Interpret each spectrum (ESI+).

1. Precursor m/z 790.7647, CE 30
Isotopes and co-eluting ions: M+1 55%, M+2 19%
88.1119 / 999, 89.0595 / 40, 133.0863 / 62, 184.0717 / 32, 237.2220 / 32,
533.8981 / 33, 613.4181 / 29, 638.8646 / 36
Unassigned. Retention time: 20.5 min.

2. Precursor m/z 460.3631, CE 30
88.1119 / 999, 102.1275 / 751, 119.0859 / 289 [C9H11+], 159.0653 / 914 [C7H11O4+], 191.1564 / 129,
206.9839 / 181, 376.8875 / 150, 383.3158 / 469 [C23H43O4+], 409.8464 / 167
Composition C25H50NO6+; not identified further. (p = 0.96). Retention time: 20.4 min.

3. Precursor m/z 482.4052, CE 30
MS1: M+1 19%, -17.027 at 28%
88.1121 / 258, 89.0597 / 999, 102.1274 / 158, 133.0857 / 977, 177.1124 / 281,
283.1739 / 512 [C12H27O7+]
Composition C25H56NO7+; not identified further. Class: Organooxygen compounds. (p = 0.98). Retention time: 20.4 min.

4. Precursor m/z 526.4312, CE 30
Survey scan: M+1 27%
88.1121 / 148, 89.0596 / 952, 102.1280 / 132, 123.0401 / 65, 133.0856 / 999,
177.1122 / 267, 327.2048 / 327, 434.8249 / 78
Ion C27H60NO8+, likely [M+NH4]+ of C27H56O8; structure open. Class: Organooxygen compounds. (p = 0.97). Retention time: 20.4 min.
Ranked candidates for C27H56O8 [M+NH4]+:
- CCCCCCCCCCCCCOCCOCCOCCOCCOCCOCCOCCO, p=0.19
- CCCCCCCCCCCC(C)OCCOCCOCCOCCOCCOCCOCCO (in silico), p=0.10
- not listed, p=0.71

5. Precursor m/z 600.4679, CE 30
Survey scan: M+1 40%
88.1123 / 239, 89.0597 / 999 [C4H9O2+], 102.1276 / 139, 133.0859 / 728 [C6H13O3+], 177.1122 / 310 [C8H17O4+],
286.2523 / 139 [C20H32N+], 286.7181 / 129, 366.7332 / 128, 506.0402 / 138
Composition C30H66NO10+; not identified further. Class: Organooxygen compounds. (p = 0.99). Retention time: 20.4 min.

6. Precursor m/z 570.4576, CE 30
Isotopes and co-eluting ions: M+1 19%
70.9236 / 77, 88.1120 / 148, 89.0595 / 951 [C4H9O2+], 133.0857 / 999 [C6H13O3+], 177.1130 / 277,
178.8757 / 68, 285.0277 / 86, 294.3374 / 74, 321.2928 / 71, 346.8461 / 83
Ion C29H64NO9+, likely [M+NH4]+ of C29H60O9; structure open. Class: Organooxygen compounds. (p = 0.92). Retention time: 20.4 min.
Ranked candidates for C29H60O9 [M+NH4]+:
- CCCCCCCCCCCC(C)OCCOCCOCCOCCOCCOCCOCCOCCO, p=0.26
- CCCCCCCCCCCCCOCCOCCOCCOCCOCCOCCOCCOCCO, p=0.14
- CCCCCCCCCCC(CC)OCCOCCOCCOCCOCCOCCOCCOCCO (in silico), p=0.04
- CCCCCCC(CCCCCC)OCCOCCOCCOCCOCCOCCOCCOCCO (in silico), p=0.03
- not listed, p=0.53

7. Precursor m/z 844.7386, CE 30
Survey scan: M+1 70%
93.0698 / 131 [C7H9+], 95.0854 / 480 [C7H11+], 97.1010 / 168 [C7H13+], 107.0852 / 111 [C8H11+], 109.1009 / 327 [C8H13+],
111.1166 / 95 [C8H15+], 121.1010 / 255 [C9H13+], 123.1166 / 178 [C9H15+], 133.1010 / 66 [C10H13+], 135.1167 / 235 [C10H15+],
137.1326 / 102 [C10H17+], 147.1174 / 56 [C11H15+], 149.1325 / 129 [C11H17+], 161.1317 / 59 [C12H17+], 163.1479 / 88 [C12H19+],
191.1801 / 64 [C14H23+], 209.1899 / 63 [C14H25O+], 237.2218 / 70 [C16H29O+], 263.2366 / 150 [C18H31O+], 265.2523 / 105 [C18H33O+],
337.2727 / 61 [C21H37O3+], 339.2890 / 68 [C21H39O3+], 523.4707 / 59 [C33H63O4+], 545.4562 / 838 [C35H61O4+], 547.4719 / 999 [C35H63O4+],
548.4736 / 94, 549.4868 / 90 [C35H65O4+], 559.4733 / 84, 561.4894 / 76, 573.4873 / 534 [C37H65O4+],
575.5031 / 203 [C37H67O4+], 585.4878 / 156 [C38H65O4+], 587.5029 / 73 [C38H67O4+], 599.5015 / 178 [C39H67O4+], 601.5185 / 661 [C39H69O4+],
602.5237 / 64
Lipid: TG 50:4 (C53H94O6, [M+NH4]+). Only the total of carbons and double bonds is known. Retention time: 20.5 min.

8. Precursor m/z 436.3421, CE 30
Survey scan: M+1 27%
57.0698 / 133 [C4H9+], 71.0855 / 175 [C5H11+], 74.0962 / 178, 88.1121 / 125, 149.0231 / 999 [C8H5O3+],
167.0343 / 299 [C8H7O4+], 277.2978 / 131
Ion C26H46NO4+, likely [M+NH4]+ of C26H42O4; structure open. Class: Benzene and substituted derivatives. (p = 0.95). Retention time: 20.5 min.

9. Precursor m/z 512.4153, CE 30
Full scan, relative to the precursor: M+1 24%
88.1055 / 153, 88.1121 / 534, 89.0595 / 989 [C4H9O2+], 102.1273 / 250, 133.0859 / 999 [C6H13O3+],
177.1126 / 372 [C8H17O4+], 256.2643 / 153, 325.6786 / 145, 327.2010 / 193 [C14H31O8+], 466.4169 / 146
Composition C26H58NO8+; not identified further. Class: Organooxygen compounds. (p = 0.99). Retention time: 20.5 min.

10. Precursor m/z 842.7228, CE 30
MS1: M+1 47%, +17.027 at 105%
95.0855 / 260 [C7H11+], 109.1012 / 198 [C8H13+], 121.1015 / 177 [C9H13+], 131.0859 / 162 [C10H11+], 135.1171 / 191 [C10H15+],
145.1014 / 103 [C11H13+], 149.1324 / 139 [C11H17+], 201.1648 / 84, 215.1807 / 85, 313.2690 / 94,
325.2763 / 136 [C23H35N+•], 326.3369 / 83, 557.4564 / 479 [C36H61O4+], 575.5026 / 999 [C37H67O4+], 577.5162 / 185
triacylglycerol; TG 50:5; C53H92O6; [M+NH4]+. Only the total of carbons and double bonds is known. Retention time: 20.5 min.

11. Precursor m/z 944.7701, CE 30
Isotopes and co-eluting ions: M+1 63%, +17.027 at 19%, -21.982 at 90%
105.0703 / 564 [C8H9+], 107.0856 / 522 [C8H11+], 109.1015 / 567 [C8H13+], 117.0701 / 634 [C9H9+], 119.0856 / 963 [C9H11+],
121.1021 / 435, 129.0695 / 409 [C10H9+], 131.0857 / 730 [C10H11+], 133.1013 / 585 [C10H13+], 135.1172 / 323 [C10H15+],
143.0861 / 238 [C11H11+], 145.1018 / 528 [C11H13+], 157.1015 / 213 [C12H13+], 159.1170 / 446 [C12H15+], 201.1642 / 690 [C15H21+],
203.1794 / 422 [C15H23+], 267.2128 / 247, 276.0633 / 246 [C14H12O6+•], 339.2898 / 999 [C21H39O3+], 382.7438 / 199,
440.9686 / 224, 494.0768 / 209, 537.6474 / 200, 623.5058 / 576 [C44H65NO+•], 625.5215 / 882 [C44H67NO+•]
Composition C61H102NO6+; not identified further. Class: Glycerolipids. (p = 1.00). Retention time: 20.4 min.

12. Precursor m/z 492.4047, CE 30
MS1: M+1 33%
60.0808 / 23, 88.1116 / 76 [C5H14N+], 102.1275 / 999 [C6H16N+]
Tentative composition C30H54NO4+. (p = 0.65). Retention time: 20.4 min.

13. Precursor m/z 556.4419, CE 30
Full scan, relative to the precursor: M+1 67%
88.1119 / 289, 89.0597 / 984 [C4H9O2+], 102.1274 / 190, 133.0853 / 999 [C6H13O3+], 177.1125 / 390 [C8H17O4+],
210.8824 / 152, 283.8639 / 138, 345.8059 / 161, 351.9763 / 139, 371.2277 / 270 [C16H35O9+],
527.1218 / 156
Composition C28H62NO9+; not identified further. Class: Organooxygen compounds. (p = 1.00). Retention time: 20.4 min.

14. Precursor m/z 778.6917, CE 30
83.0856 / 83 [C6H11+], 85.1012 / 31, 93.0701 / 30, 95.0853 / 161 [C7H11+], 97.1012 / 72 [C7H13+],
102.1275 / 999, 107.0862 / 41 [C8H11+], 109.1013 / 87 [C8H13+], 111.1173 / 39, 121.1015 / 83 [C9H13+],
123.1171 / 80 [C9H15+], 135.1171 / 74 [C10H15+], 137.1330 / 35, 149.1326 / 36, 186.1337 / 22,
191.1796 / 25, 195.1763 / 26, 223.2050 / 38, 297.2431 / 45, 299.2578 / 46 [C18H35O3+],
313.2757 / 29, 325.2745 / 64, 465.3910 / 33, 493.4247 / 225 [C31H57O4+], 494.4274 / 35,
505.4210 / 32, 507.4419 / 31, 519.4421 / 95, 521.4567 / 399 [C33H61O4+], 533.4551 / 30,
535.4748 / 184, 547.4733 / 67, 549.4882 / 196 [C35H65O4+], 563.5052 / 30, 575.5071 / 31,
577.5226 / 39
Composition C48H92NO6+; not identified further. Class: Glycerolipids. (p = 1.00). Retention time: 20.4 min.

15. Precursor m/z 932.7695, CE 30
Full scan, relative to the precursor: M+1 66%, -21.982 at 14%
105.0700 / 315 [C8H9+], 107.0851 / 299 [C8H11+], 109.1007 / 342 [C8H13+], 117.0697 / 219 [C9H9+], 119.0851 / 448 [C9H11+],
121.1008 / 340 [C9H13+], 123.1170 / 128 [C9H15+], 131.0852 / 376 [C10H11+], 133.1007 / 240 [C10H13+], 135.1173 / 279 [C10H15+],
143.0859 / 116 [C11H11+], 145.1015 / 290 [C11H13+], 147.1175 / 167 [C11H15+], 149.1324 / 124 [C11H17+], 157.1017 / 83 [C12H13+],
159.1170 / 207 [C12H15+], 161.1330 / 271 [C12H17+], 163.1487 / 103 [C12H19+], 171.1170 / 100 [C13H15+], 173.1321 / 269 [C13H17+],
175.1486 / 159 [C13H19+], 185.1328 / 115 [C14H17+], 187.1484 / 128 [C14H19+], 201.1636 / 305 [C15H21+], 267.2111 / 154 [C20H27+],
287.2374 / 149 [C20H31O+], 327.2913 / 127 [C23H37N+•], 353.3065 / 76, 361.2750 / 118 [C26H35N+•], 609.4898 / 93,
611.5035 / 400 [C40H67O4+], 613.5176 / 999 [C40H69O4+], 614.5235 / 112, 639.5389 / 138, 645.4889 / 130,
647.5061 / 74
Lipid: TG 57:9 (C60H98O6, [M+NH4]+). Only the total of carbons and double bonds is known. Retention time: 20.4 min.

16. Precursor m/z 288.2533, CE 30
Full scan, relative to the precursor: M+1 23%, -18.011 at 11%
88.0757 / 397 [C4H10NO+], 106.0860 / 999 [C4H12NO2+], 227.2000 / 190 [C14H27O2+], 288.2520 / 134 [C16H34NO3+ (precursor)]
[M+H]+ of C16H33NO3: Lauryl diethanolamide, CCCCCCCCCCCC(=O)N(CCO)CCO, or an isomer much like it. Class: Fatty Acyls. (p = 0.99). Retention time: 20.4 min.
Ranked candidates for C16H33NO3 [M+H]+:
- Lauryl diethanolamide, CCCCCCCCCCCC(=O)N(CCO)CCO, p=0.16
- not listed, p=0.84

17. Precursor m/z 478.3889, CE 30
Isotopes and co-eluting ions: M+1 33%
88.1119 / 999 [C5H14N+]
Composition C29H52NO4+; not identified further. Class: Steroids and steroid derivatives. (p = 0.93). Retention time: 20.5 min.

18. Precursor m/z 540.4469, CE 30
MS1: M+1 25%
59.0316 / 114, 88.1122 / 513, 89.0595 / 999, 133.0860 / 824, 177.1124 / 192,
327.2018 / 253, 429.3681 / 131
Composition C28H62NO8+; not identified further. Class: Organooxygen compounds. (p = 0.98). Retention time: 20.5 min.

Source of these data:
Source: Caenorhabditis elegans
Instrument: Thermo Orbitrap ID-X Tribrid
Time: day 1 adult
Medium: NGM plates with OP50, 51 mM NaCl
Method: positive mode lipidomics, C18
Material: whole worms (day 1 adults)
Genotype: osm-8(dr170) mutant
Sample: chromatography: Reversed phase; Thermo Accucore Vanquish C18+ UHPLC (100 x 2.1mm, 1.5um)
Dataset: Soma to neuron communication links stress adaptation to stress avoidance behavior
